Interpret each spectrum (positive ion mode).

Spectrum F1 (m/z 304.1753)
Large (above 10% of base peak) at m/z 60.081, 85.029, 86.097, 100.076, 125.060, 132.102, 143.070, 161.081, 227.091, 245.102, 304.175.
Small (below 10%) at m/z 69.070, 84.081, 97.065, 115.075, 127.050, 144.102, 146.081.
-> acylcarnitine; CAR 7:1;O2; C14H25NO6; [M+H]+. The places of the oxygens and of any double bond are not determined. RT 69 s.
Peak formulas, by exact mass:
- 304.175: C14H26NO6+ (precursor)
- 245.102: C11H17O6+ (loss of C3H9N)
- 227.091: C11H15O5+ (loss of C3H11NO)
- 161.081: C7H13O4+
- 146.081: C6H12NO3+
- 144.102: C7H14NO2+
- 143.070: C7H11O3+
- 132.102: C6H14NO2+
- 125.060: C7H9O2+
- 115.075: C6H11O2+
- 100.076: C5H10NO+
- 97.065: C6H9O+
- 86.097: C5H12N+
- 85.029: C4H5O2+
- 84.081: C5H10N+
- 69.070: C5H9+
- 60.081: C3H10N+

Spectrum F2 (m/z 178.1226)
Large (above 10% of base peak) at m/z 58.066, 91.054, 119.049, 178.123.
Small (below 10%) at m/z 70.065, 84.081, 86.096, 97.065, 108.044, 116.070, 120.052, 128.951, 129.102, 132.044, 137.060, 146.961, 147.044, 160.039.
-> Ion formula C11H16NO+; adduct and structure open. RT 41 s.
Structure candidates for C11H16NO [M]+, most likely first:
- 0.38 (2-formylphenyl)methyl-trimethylazanium, C[N+](C)(C)Cc1ccccc1C=O
- 0.18 (3-formylphenyl)methyl-trimethylazanium, C[N+](C)(C)Cc1cccc(C=O)c1
- 0.08 trimethyl(phenacyl)azanium, C[N+](C)(C)CC(=O)c1ccccc1
- 0.05 (4-formylphenyl)methyl-trimethylazanium, C[N+](C)(C)Cc1ccc(C=O)cc1
- 0.31 not listed
Peak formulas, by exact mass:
- 178.123: C11H16NO+ (precursor)
- 119.049: C8H7O+ (loss of C3H9N)
- 108.044: C6H6NO+ (loss of C5H10)
- 97.065: C6H9O+ (loss of C5H7N)
- 91.054: C7H7+ (loss of C4H9NO)
- 86.096: C5H12N+ (loss of C6H4O)
- 84.081: C5H10N+ (loss of C6H6O)
- 70.065: C4H8N+
- 58.066: C3H8N+

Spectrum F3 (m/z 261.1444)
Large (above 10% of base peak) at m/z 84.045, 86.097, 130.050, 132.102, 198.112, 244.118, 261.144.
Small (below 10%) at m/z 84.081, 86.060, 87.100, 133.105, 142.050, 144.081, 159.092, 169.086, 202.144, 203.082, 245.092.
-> [M+H]+ of gamma-Glutamylleucine (C11H20N2O5); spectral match. C(CC(C)C)(NC(=O)CCC(N)C(=O)O)C(=O)O Isomers are not excluded. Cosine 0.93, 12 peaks. RT 68 s.
Peak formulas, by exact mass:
- 261.144: C11H21N2O5+ (precursor)
- 244.118: C11H18NO5+ (loss of NH3)
- 198.112: C10H16NO3+ (loss of CH5NO2)
- 169.086: C9H13O3+ (loss of C2H8N2O2)
- 142.050: C6H8NO3+
- 132.102: C6H14NO2+
- 130.050: C5H8NO3+
- 86.097: C5H12N+
- 86.060: C4H8NO+
- 84.045: C4H6NO+

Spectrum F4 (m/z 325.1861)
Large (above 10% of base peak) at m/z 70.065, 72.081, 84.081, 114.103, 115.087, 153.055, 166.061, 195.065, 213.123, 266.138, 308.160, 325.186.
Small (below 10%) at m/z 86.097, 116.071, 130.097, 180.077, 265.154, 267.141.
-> Best ion formula, uncertain: C15H25N4O4+. Another ion of the same compound would help confirm this. RT 54 s.
Peak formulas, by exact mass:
- 325.186: C15H25N4O4+ (precursor)
- 308.160: C15H22N3O4+ (loss of NH3)
- 266.138: C14H20NO4+ (loss of CH5N3)
- 265.154: C14H21N2O3+ (loss of CH4N2O)
- 213.123: C10H17N2O3+
- 195.065: C10H11O4+
- 180.077: C8H10N3O2+
- 166.061: C7H8N3O2+
- 153.055: C8H9O3+
- 130.097: C5H12N3O+
- 116.071: C5H10NO2+
- 115.087: C5H11N2O+
- 114.103: C5H12N3+
- 86.097: C5H12N+
- 84.081: C5H10N+
- 72.081: C4H10N+
- 70.065: C4H8N+

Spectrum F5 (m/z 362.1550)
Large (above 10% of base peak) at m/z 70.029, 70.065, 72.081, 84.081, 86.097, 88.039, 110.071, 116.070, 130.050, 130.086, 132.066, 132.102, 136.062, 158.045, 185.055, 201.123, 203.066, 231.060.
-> Likely formula C14H23N3O8 ([M+H]+, ion C14H24N3O8+). RT 52 s.
Structure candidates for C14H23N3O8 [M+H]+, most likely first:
- 0.12 Asp-Asp-Ile, CCC(C)C(NC(=O)C(CC(=O)O)NC(=O)C(N)CC(=O)O)C(=O)O
- 0.11 Asp-Asp-Leu, CC(C)CC(NC(=O)C(CC(=O)O)NC(=O)C(N)CC(=O)O)C(=O)O
- 0.77 not listed
Peak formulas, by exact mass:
- 231.060: C8H11N2O6+
- 203.066: C7H11N2O5+
- 201.123: C9H17N2O3+
- 185.055: C7H9N2O4+
- 158.045: C6H8NO4+
- 132.102: C6H14NO2+
- 132.066: C5H10NO3+
- 130.086: C6H12NO2+
- 130.050: C5H8NO3+
- 116.070: C5H10NO2+
- 110.071: C5H8N3+
- 88.039: C3H6NO2+
- 86.097: C5H12N+
- 84.081: C5H10N+
- 72.081: C4H10N+
- 70.065: C4H8N+
- 70.029: C3H4NO+

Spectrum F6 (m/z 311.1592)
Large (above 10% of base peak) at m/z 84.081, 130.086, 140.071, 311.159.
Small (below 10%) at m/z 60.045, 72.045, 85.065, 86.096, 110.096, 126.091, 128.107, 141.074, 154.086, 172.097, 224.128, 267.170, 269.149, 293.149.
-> Likely formula C15H22N2O5 ([M+H]+, ion C15H23N2O5+). Likely class: Carboxylic acids and derivatives. RT 61 s.
Structure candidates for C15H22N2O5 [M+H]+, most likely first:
- 0.07 COc1cn(CCCCC(NC(C)=O)C(=O)O)c(C)cc1=O (in silico)
- 0.03 CCc1c(O)c(=O)ccn1CCCCC(NC(C)=O)C(=O)O (in silico)
- 0.90 not listed
Peak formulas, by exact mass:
- 311.159: C15H23N2O5+ (precursor)
- 293.149: C15H21N2O4+ (loss of H2O)
- 269.149: C13H21N2O4+ (loss of C2H2O)
- 267.170: C14H23N2O3+ (loss of CO2)
- 224.128: C12H18NO3+ (loss of C3H5NO2)
- 172.097: C8H14NO3+
- 154.086: C8H12NO2+
- 140.071: C7H10NO2+
- 130.086: C6H12NO2+
- 128.107: C7H14NO+
- 126.091: C7H12NO+
- 110.096: C7H12N+
- 86.096: C5H12N+
- 85.065: C5H9O+
- 84.081: C5H10N+
- 72.045: C3H6NO+
- 60.045: C2H6NO+

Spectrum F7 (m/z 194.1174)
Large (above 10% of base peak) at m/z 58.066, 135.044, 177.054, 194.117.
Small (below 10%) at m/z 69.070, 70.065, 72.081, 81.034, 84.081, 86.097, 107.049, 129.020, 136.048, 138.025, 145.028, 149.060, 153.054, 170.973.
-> Ion formula C11H16NO2+; adduct and structure open. RT 79 s.
Structure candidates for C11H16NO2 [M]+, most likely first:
- 0.30 (4-carboxyphenyl)methyl-trimethylazanium, C[N+](C)(C)Cc1ccc(C(=O)O)cc1
- 0.04 (3-carboxyphenyl)methyl-trimethylazanium, C[N+](C)(C)Cc1cccc(C(=O)O)c1
- 0.66 not listed
Peak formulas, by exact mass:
- 194.117: C11H16NO2+ (precursor)
- 149.060: C9H9O2+ (loss of C2H7N)
- 135.044: C8H7O2+ (loss of C3H9N)
- 107.049: C7H7O+ (loss of C4H9NO)
- 86.097: C5H12N+
- 84.081: C5H10N+
- 81.034: C5H5O+
- 72.081: C4H10N+
- 70.065: C4H8N+
- 69.070: C5H9+
- 58.066: C3H8N+

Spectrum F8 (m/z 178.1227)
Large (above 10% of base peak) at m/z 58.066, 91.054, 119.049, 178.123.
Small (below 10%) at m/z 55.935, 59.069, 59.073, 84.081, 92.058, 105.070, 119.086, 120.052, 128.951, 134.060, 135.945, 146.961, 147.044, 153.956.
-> Ion formula C11H16NO+; adduct and structure open. RT 83 s.
Structure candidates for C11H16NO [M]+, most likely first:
- 0.34 (3-formylphenyl)methyl-trimethylazanium, C[N+](C)(C)Cc1cccc(C=O)c1
- 0.27 (2-formylphenyl)methyl-trimethylazanium, C[N+](C)(C)Cc1ccccc1C=O
- 0.16 trimethyl(phenacyl)azanium, C[N+](C)(C)CC(=O)c1ccccc1
- 0.04 (4-formylphenyl)methyl-trimethylazanium, C[N+](C)(C)Cc1ccc(C=O)cc1
- 0.19 not listed
Peak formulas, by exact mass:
- 178.123: C11H16NO+ (precursor)
- 119.049: C8H7O+ (loss of C3H9N)
- 91.054: C7H7+ (loss of C4H9NO)
- 58.066: C3H8N+

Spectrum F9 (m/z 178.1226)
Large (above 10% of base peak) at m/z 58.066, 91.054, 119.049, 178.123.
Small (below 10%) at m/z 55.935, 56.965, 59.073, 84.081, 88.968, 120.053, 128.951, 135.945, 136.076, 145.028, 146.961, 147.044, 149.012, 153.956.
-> Ion formula C11H16NO+; adduct and structure open. RT 72 s.
Structure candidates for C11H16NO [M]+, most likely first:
- 0.34 (3-formylphenyl)methyl-trimethylazanium, C[N+](C)(C)Cc1cccc(C=O)c1
- 0.27 (2-formylphenyl)methyl-trimethylazanium, C[N+](C)(C)Cc1ccccc1C=O
- 0.16 trimethyl(phenacyl)azanium, C[N+](C)(C)CC(=O)c1ccccc1
- 0.04 (4-formylphenyl)methyl-trimethylazanium, C[N+](C)(C)Cc1ccc(C=O)cc1
- 0.19 not listed
Peak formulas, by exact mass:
- 178.123: C11H16NO+ (precursor)
- 119.049: C8H7O+ (loss of C3H9N)
- 91.054: C7H7+ (loss of C4H9NO)
- 58.066: C3H8N+

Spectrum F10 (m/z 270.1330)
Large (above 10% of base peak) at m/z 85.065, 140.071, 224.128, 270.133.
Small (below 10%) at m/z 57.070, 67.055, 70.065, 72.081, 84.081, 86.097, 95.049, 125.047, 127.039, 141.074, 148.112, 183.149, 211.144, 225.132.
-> Likely formula C13H19NO5 ([M+H]+, ion C13H20NO5+). RT 47 s.
Peak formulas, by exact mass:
- 270.133: C13H20NO5+ (precursor)
- 224.128: C12H18NO3+ (loss of CH2O2)
- 148.112: C10H14N+
- 140.071: C7H10NO2+
- 127.039: C6H7O3+
- 95.049: C6H7O+
- 86.097: C5H12N+
- 85.065: C5H9O+
- 84.081: C5H10N+
- 72.081: C4H10N+
- 70.065: C4H8N+
- 67.055: C5H7+
- 57.070: C4H9+

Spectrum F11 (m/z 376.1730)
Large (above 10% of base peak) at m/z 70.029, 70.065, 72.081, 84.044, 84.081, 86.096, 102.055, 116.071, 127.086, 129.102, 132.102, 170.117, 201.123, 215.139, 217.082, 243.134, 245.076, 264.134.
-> Likely formula C15H25N3O8 ([M+H]+, ion C15H26N3O8+). RT 61 s.
Peak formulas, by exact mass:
- 264.134: C13H18N3O3+
- 245.076: C9H13N2O6+
- 243.134: C11H19N2O4+
- 217.082: C8H13N2O5+
- 215.139: C10H19N2O3+
- 201.123: C9H17N2O3+
- 170.117: C9H16NO2+
- 132.102: C6H14NO2+
- 129.102: C6H13N2O+
- 127.086: C6H11N2O+
- 116.071: C5H10NO2+
- 102.055: C4H8NO2+
- 86.096: C5H12N+
- 84.081: C5H10N+
- 84.044: C4H6NO+
- 72.081: C4H10N+
- 70.065: C4H8N+
- 70.029: C3H4NO+

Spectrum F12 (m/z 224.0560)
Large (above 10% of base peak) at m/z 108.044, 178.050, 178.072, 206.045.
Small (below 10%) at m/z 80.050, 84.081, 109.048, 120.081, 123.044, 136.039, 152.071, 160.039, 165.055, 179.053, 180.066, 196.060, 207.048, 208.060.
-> Likely formula C10H9NO5 ([M+H]+, ion C10H10NO5+). RT 42 s.
Structure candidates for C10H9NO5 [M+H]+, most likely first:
- 0.09 O=Cc1ccc2n1C(CC(=O)O)C(=O)OC2 (in silico)
- 0.04 O=C1C=CC(=NC(CC(=O)O)C(=O)O)C=C1 (in silico)
- 0.87 not listed
Peak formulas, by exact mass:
- 206.045: C10H8NO4+ (loss of H2O)
- 180.066: C9H10NO3+ (loss of CO2)
- 178.050: C9H8NO3+ (loss of CH2O2)
- 160.039: C9H6NO2+ (loss of CH2O2 + H2O)
- 108.044: C6H6NO+
- 80.050: C5H6N+

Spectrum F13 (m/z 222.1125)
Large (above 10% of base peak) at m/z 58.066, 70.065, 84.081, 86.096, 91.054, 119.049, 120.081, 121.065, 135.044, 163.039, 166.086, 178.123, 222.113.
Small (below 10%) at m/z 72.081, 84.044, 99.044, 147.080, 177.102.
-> Ion formula C12H16NO3+; adduct and structure open. RT 65 s.
Peak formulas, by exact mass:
- 222.113: C12H16NO3+ (precursor)
- 178.123: C11H16NO+ (loss of CO2)
- 166.086: C9H12NO2+ (loss of C3H4O)
- 163.039: C9H7O3+ (loss of C3H9N)
- 147.080: C10H11O+ (loss of C2H5NO2)
- 135.044: C8H7O2+ (loss of C4H9NO)
- 121.065: C8H9O+
- 120.081: C8H10N+
- 119.049: C8H7O+
- 99.044: C5H7O2+
- 91.054: C7H7+
- 86.096: C5H12N+
- 84.081: C5H10N+
- 84.044: C4H6NO+
- 72.081: C4H10N+
- 70.065: C4H8N+
- 58.066: C3H8N+

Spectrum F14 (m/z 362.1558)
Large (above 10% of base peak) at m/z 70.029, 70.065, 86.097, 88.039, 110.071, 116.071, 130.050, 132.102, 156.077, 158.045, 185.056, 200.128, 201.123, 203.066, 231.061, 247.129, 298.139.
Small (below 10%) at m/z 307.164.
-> Likely formula C14H23N3O8 ([M+H]+, ion C14H24N3O8+). RT 80 s.
Structure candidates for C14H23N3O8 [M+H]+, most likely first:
- 0.12 Asp-Asp-Ile, CCC(C)C(NC(=O)C(CC(=O)O)NC(=O)C(N)CC(=O)O)C(=O)O
- 0.11 Asp-Asp-Leu, CC(C)CC(NC(=O)C(CC(=O)O)NC(=O)C(N)CC(=O)O)C(=O)O
- 0.77 not listed
Peak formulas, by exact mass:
- 298.139: C13H20N3O5+ (loss of CH2O2 + H2O)
- 247.129: C10H19N2O5+
- 231.061: C8H11N2O6+
- 203.066: C7H11N2O5+
- 201.123: C9H17N2O3+
- 200.128: C10H18NO3+
- 185.056: C7H9N2O4+
- 158.045: C6H8NO4+
- 156.077: C6H10N3O2+
- 132.102: C6H14NO2+
- 130.050: C5H8NO3+
- 116.071: C5H10NO2+
- 110.071: C5H8N3+
- 88.039: C3H6NO2+
- 86.097: C5H12N+
- 70.065: C4H8N+
- 70.029: C3H4NO+

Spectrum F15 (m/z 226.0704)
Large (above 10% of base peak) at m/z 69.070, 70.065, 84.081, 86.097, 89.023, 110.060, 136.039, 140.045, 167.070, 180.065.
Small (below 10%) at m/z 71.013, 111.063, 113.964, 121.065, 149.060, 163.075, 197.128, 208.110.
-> Likely formula C10H11NO5 ([M+H]+, ion C10H12NO5+). RT 66 s.
Peak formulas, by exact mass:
- 180.065: C9H10NO3+ (loss of CH2O2)
- 167.070: C9H11O3+ (loss of CHNO2)
- 149.060: C9H9O2+ (loss of CH3NO3)
- 136.039: C7H6NO2+ (loss of C3H6O3)
- 121.065: C8H9O+
- 110.060: C6H8NO+
- 89.023: C3H5O3+
- 71.013: C3H3O2+
- 70.065: C4H8N+
- 69.070: C5H9+

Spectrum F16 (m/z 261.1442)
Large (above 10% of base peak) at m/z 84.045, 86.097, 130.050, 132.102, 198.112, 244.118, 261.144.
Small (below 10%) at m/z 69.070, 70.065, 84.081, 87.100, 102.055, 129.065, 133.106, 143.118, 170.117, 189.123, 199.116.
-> [M+H]+ of gamma-Glutamylleucine (C11H20N2O5); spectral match. CC(C)CC(NC(=O)CCC(N)C(=O)O)C(=O)O A positional isomer or stereoisomer could give the same spectrum. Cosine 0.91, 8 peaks. RT 57 s.
Peak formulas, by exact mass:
- 261.144: C11H21N2O5+ (precursor)
- 244.118: C11H18NO5+ (loss of NH3)
- 198.112: C10H16NO3+ (loss of CH5NO2)
- 170.117: C9H16NO2+ (loss of C2H5NO3)
- 132.102: C6H14NO2+
- 130.050: C5H8NO3+
- 102.055: C4H8NO2+
- 86.097: C5H12N+
- 84.045: C4H6NO+

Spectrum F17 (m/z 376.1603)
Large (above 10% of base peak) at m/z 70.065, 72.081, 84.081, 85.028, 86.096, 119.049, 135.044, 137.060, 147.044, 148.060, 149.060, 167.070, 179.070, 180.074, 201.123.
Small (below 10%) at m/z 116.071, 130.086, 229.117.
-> Ion formula C16H26NO9+; adduct and structure open. RT 40 s.
Peak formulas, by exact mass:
- 179.070: C10H11O3+
- 167.070: C9H11O3+
- 149.060: C9H9O2+
- 147.044: C9H7O2+
- 137.060: C8H9O2+
- 135.044: C8H7O2+
- 119.049: C8H7O+
- 85.028: C4H5O2+

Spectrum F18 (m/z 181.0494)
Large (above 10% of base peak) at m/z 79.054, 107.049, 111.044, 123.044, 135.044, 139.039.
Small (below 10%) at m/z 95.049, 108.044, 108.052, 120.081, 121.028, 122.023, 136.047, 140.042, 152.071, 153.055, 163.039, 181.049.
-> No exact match. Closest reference: Tropic acid, O=C(O)C(CO)c1ccccc1 ([M+H-H2O]+ 149.0597), shifted by +31.9898 (+O2). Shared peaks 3, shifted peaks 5. Ion formula C9H9O4+. The link is tentative. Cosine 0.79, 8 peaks. RT 91 s.
Peak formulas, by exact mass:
- 181.049: C9H9O4+ (precursor)
- 163.039: C9H7O3+ (loss of H2O)
- 153.055: C8H9O3+ (loss of CO)
- 139.039: C7H7O3+ (loss of C2H2O)
- 135.044: C8H7O2+ (loss of CH2O2)
- 123.044: C7H7O2+ (loss of C2H2O2)
- 111.044: C6H7O2+ (loss of C3H2O2)
- 107.049: C7H7O+ (loss of C2H2O3)
- 95.049: C6H7O+ (loss of C3H2O3)
- 79.054: C6H7+

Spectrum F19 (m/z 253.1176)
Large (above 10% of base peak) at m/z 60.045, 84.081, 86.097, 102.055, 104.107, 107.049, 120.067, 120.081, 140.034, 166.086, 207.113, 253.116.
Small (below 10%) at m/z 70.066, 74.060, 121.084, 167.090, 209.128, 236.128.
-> C12H16N2O4, [M+H]+: Ser-phe or an isomer (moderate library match). NC(CO)C(=O)NC(Cc1ccccc1)C(=O)O. RT 54 s.
Peak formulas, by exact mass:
- 253.116: C12H17N2O4+ (precursor)
- 207.113: C11H15N2O2+ (loss of CH2O2)
- 166.086: C9H12NO2+ (loss of C3H5NO2)
- 120.081: C8H10N+
- 86.097: C5H12N+
- 84.081: C5H10N+
- 74.060: C3H8NO+
- 70.066: C4H8N+
- 60.045: C2H6NO+

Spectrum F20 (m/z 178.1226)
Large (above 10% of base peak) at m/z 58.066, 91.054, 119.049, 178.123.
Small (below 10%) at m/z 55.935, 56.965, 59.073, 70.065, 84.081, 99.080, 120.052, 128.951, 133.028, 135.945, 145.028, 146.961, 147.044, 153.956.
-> Ion formula C11H16NO+; adduct and structure open. RT 62 s.
Structure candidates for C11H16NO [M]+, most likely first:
- 0.18 (3-formylphenyl)methyl-trimethylazanium, C[N+](C)(C)Cc1cccc(C=O)c1
- 0.18 (2-formylphenyl)methyl-trimethylazanium, C[N+](C)(C)Cc1ccccc1C=O
- 0.16 trimethyl(phenacyl)azanium, C[N+](C)(C)CC(=O)c1ccccc1
- 0.04 (4-formylphenyl)methyl-trimethylazanium, C[N+](C)(C)Cc1ccc(C=O)cc1
- 0.44 not listed
Peak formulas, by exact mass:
- 178.123: C11H16NO+ (precursor)
- 119.049: C8H7O+ (loss of C3H9N)
- 91.054: C7H7+ (loss of C4H9NO)
- 84.081: C5H10N+ (loss of C6H6O)
- 58.066: C3H8N+

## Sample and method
Organism or sample type: Mus musculus
Mass spectrometer: Q Exactive
Preparation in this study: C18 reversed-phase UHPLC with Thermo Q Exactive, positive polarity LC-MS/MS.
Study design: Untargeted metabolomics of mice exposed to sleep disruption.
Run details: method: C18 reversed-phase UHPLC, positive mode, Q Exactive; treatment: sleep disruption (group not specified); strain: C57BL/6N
Study: ONR MouseStudy
Repository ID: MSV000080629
